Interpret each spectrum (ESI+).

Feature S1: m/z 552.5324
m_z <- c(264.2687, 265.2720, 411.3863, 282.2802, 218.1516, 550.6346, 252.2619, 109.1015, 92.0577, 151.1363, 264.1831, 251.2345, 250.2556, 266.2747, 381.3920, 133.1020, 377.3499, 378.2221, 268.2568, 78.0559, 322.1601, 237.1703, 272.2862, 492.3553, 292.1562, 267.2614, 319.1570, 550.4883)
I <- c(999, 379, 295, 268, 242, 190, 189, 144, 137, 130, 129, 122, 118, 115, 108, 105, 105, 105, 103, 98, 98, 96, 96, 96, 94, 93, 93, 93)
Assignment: Level 3: Cer 18:1;O2/17:0 | C35H69NO3 | [M+H]+. RT = 556 s.
Annotated peaks: 411.3863 C26H51O3+ loss of C9H19N | 282.2802 C18H36NO+ | 264.2687 C18H34N+ | 133.1020 C10H13+ | 109.1015 C8H13+ | 78.0559 C2H8NO2+

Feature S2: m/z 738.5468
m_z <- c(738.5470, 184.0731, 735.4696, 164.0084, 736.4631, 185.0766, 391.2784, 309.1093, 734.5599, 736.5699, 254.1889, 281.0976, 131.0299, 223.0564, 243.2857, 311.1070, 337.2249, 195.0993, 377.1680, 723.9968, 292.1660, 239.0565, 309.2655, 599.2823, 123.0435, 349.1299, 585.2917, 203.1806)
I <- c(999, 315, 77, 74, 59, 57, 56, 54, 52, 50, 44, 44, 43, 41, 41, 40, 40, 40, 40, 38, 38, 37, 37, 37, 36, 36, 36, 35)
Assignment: [M+H]+ of PC O-34:5, C42H76NO7P (rule-based lipid annotation). Sum composition; the individual chains are not resolved. RT = 637 s.
Annotated peaks: 738.5470 C42H77NO7P+ (precursor) | 309.1093 C12H22O7P+ | 292.1660 C13H27NO4P+ | 203.1806 C15H23+ | 184.0731 C5H15NO4P+ | 123.0435 C7H7O2+

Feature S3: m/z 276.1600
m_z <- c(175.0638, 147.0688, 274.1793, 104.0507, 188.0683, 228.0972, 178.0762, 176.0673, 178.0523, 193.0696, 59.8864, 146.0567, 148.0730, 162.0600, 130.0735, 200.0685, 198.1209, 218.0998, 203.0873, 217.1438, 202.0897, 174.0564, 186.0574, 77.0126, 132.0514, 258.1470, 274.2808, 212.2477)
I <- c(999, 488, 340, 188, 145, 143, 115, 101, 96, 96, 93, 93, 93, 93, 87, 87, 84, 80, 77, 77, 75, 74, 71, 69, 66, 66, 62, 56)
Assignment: Likely formula C16H21NO3 ([M+H]+, ion C16H22NO3+). Confidence 0.95. RT = 631 s.
Ranked candidates for C16H21NO3 [M+H]+: 3-hydroxy-2-(7-hydroxyheptyl)-1H-quinolin-4-one, OCCCCCCCc1nc2ccccc2c(O)c1O (in silico): 9% | CCCC(O)CCCc1nc2ccccc2c(O)c1O (in silico): 3% | other: 88%
Annotated peaks: 258.1470 C16H20NO2+ loss of H2O | 174.0564 C10H8NO2+ loss of C6H14O | 104.0507 C7H6N+ loss of C9H16O3

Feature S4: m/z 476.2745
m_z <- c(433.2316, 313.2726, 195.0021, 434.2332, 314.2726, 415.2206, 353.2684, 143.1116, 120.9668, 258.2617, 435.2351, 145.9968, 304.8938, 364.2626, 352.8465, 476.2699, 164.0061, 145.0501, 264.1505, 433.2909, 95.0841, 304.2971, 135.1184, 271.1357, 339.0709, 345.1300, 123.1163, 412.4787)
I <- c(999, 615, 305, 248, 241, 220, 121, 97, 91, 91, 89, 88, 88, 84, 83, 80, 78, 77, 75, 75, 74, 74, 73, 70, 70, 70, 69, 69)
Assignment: Ion formula C21H44NNaO7P+; adduct and structure open. Class: Glycerophospholipids. Confidence 0.98. RT = 401 s.
Annotated peaks: 476.2699 C21H44NNaO7P+ (precursor) | 433.2316 C19H39NaO7P+ loss of C2H5N | 415.2206 C19H37NaO6P+ loss of C2H7NO | 364.2626 C18H39NO4P+ loss of C3H5NaO3 | 353.2684 C19H38NaO4+ loss of C2H6NO3P | 313.2726 C19H37O3+ loss of C2H7NNaO4P | 304.2971 C19H39NNa+ loss of C2H5O7P | 195.0021 C3H9NaO6P+ | 145.9968 C2H6NNaO3P+ | 145.0501 C6H9O4+ | 123.1163 C9H15+

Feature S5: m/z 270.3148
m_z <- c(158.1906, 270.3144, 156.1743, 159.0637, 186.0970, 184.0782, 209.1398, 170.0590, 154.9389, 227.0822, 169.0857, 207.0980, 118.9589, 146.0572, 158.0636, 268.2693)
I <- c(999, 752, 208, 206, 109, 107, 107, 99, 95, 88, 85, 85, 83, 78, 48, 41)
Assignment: Ion formula C18H40N+; adduct and structure open. Class: Organonitrogen compounds. Confidence 0.94. RT = 394 s.
Annotated peaks: 270.3144 C18H40N+ (precursor) | 158.1906 C10H24N+ loss of C8H16 | 156.1743 C10H22N+ loss of C8H18

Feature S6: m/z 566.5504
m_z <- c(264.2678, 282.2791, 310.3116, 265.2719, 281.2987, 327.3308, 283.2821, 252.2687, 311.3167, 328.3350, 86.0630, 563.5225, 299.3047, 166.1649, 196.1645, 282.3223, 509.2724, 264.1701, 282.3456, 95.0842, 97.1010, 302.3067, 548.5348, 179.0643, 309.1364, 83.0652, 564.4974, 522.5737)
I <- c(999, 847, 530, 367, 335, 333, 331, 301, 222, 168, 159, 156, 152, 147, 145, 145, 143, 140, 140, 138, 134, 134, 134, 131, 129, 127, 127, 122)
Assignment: Level 3: Cer 18:1;O2/18:0 | C36H71NO3 | [M+H]+. RT = 696 s.
Annotated peaks: 310.3116 C20H40NO+ | 302.3067 C18H40NO2+ | 282.2791 C18H36NO+ | 264.2678 C18H34N+ | 252.2687 C17H34N+ | 97.1010 C7H13+ | 95.0842 C7H11+

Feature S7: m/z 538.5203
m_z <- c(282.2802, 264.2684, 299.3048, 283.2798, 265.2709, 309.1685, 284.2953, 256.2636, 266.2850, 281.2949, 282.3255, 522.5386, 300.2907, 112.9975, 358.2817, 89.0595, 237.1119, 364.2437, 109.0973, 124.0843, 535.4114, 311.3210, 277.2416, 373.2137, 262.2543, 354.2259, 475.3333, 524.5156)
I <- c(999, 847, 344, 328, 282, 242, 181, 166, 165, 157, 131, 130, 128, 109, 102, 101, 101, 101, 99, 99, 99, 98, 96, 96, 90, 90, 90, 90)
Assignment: Head-group and chain ions give ceramide: Cer 18:1;O2/16:0, C34H67NO3, [M+H]+. RT = 603 s.
Annotated peaks: 300.2907 C18H38NO2+ | 284.2953 C18H38NO+ | 282.2802 C18H36NO+ | 266.2850 C18H36N+ | 264.2684 C18H34N+ | 262.2543 C18H32N+ | 256.2636 C16H34NO+

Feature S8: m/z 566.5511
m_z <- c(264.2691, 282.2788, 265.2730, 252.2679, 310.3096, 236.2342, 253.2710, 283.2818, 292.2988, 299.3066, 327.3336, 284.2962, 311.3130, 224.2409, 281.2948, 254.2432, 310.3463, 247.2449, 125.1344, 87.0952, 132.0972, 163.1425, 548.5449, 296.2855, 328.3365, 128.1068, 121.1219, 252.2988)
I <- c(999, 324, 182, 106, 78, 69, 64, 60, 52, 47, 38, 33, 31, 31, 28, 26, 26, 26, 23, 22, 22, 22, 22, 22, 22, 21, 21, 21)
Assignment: Cer 18:1;O2/18:0, C36H71NO3, [M+H]+; ceramide by its class-specific fragments. RT = 662 s.
Annotated peaks: 310.3096 C20H40NO+ | 292.2988 C20H38N+ | 282.2788 C18H36NO+ | 264.2691 C18H34N+ | 252.2679 C17H34N+

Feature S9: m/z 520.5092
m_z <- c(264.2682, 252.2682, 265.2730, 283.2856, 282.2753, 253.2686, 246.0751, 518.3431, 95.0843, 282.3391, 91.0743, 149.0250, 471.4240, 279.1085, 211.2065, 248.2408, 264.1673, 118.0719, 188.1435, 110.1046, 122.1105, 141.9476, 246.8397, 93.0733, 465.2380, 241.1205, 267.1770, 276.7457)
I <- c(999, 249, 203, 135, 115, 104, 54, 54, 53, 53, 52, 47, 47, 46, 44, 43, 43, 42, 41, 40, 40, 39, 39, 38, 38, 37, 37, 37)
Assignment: Fragments are those of a ceramide. Mass fits Cer 18:1;O2/16:0, C34H67NO3, as [M+H-H2O]+. Double-bond positions are not determined. RT = 755 s.
Annotated peaks: 264.2682 C18H34N+ | 252.2682 C17H34N+ | 211.2065 C14H27O+ | 188.1435 C13H18N+ | 95.0843 C7H11+ | 91.0743 C4H11O2+

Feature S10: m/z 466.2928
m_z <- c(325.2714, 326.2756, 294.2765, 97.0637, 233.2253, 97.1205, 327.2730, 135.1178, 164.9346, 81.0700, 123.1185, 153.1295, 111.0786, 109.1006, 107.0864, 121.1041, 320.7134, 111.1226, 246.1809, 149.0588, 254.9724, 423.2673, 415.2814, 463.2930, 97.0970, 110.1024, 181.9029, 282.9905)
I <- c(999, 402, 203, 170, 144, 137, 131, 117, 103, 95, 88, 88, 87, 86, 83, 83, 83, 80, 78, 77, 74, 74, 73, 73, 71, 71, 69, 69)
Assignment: lysophosphatidylethanolamine; LPE 17:1; C22H44NO7P; [M+H]+. RT = 387 s.
Annotated peaks: 325.2714 C20H37O3+ loss of C2H8NO4P | 233.2253 C17H29+ | 149.0588 C9H9O2+ | 135.1178 C10H15+ | 109.1006 C8H13+ | 107.0864 C8H11+ | 97.0637 C6H9O+ | 81.0700 C6H9+

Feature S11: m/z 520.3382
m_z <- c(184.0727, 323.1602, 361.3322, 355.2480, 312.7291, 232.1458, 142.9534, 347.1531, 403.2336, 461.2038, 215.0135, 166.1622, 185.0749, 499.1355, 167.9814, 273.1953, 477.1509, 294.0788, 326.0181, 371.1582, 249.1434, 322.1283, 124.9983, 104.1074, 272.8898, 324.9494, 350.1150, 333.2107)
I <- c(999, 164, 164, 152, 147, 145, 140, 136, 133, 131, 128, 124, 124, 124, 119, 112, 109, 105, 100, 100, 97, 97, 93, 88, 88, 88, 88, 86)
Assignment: [M+H]+ of LPC 18:2, C26H50NO7P (rule-based lipid annotation). RT = 387 s.
Annotated peaks: 361.3322 C21H45O4+ loss of C5H6NO3P | 323.1602 C14H28O6P+ loss of C12H23NO | 184.0727 C5H15NO4P+ | 142.9534 C4O4P+ | 104.1074 C5H14NO+

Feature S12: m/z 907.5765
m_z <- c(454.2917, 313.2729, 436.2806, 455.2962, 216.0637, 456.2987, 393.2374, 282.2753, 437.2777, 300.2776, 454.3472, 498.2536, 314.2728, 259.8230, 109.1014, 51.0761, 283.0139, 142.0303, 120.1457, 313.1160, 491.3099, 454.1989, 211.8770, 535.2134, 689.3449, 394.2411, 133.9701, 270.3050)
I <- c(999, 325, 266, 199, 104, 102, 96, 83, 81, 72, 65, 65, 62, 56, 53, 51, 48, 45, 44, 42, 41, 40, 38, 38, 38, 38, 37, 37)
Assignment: Ion formula C42H89N2O14P2+; adduct and structure open. Confidence 1.00. RT = 401 s.
Annotated peaks: 436.2806 C21H43NO6P+ | 313.2729 C19H37O3+ | 109.1014 C8H13+

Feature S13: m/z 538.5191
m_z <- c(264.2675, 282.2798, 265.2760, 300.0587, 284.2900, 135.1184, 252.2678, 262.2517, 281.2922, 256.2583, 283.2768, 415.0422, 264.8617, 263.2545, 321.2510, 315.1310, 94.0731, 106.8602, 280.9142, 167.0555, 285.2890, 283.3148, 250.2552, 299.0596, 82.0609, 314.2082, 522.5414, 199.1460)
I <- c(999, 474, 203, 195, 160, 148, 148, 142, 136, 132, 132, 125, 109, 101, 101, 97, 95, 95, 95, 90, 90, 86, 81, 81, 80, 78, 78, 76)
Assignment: Lipid: Cer 18:1;O2/16:0 (C34H67NO3, [M+H]+). RT = 695 s.
Annotated peaks: 282.2798 C18H36NO+ | 264.2675 C18H34N+ | 262.2517 C18H32N+ | 252.2678 C17H34N+

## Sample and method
Species named by the depositors: Homo sapiens
Mass spectrometer: maXis
Preparation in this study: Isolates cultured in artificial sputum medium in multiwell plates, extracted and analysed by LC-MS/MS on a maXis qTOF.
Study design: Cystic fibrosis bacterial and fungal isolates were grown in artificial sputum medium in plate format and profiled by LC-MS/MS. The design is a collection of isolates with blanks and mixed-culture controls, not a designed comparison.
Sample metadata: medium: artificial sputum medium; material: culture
Project: CF Strains ASM Media
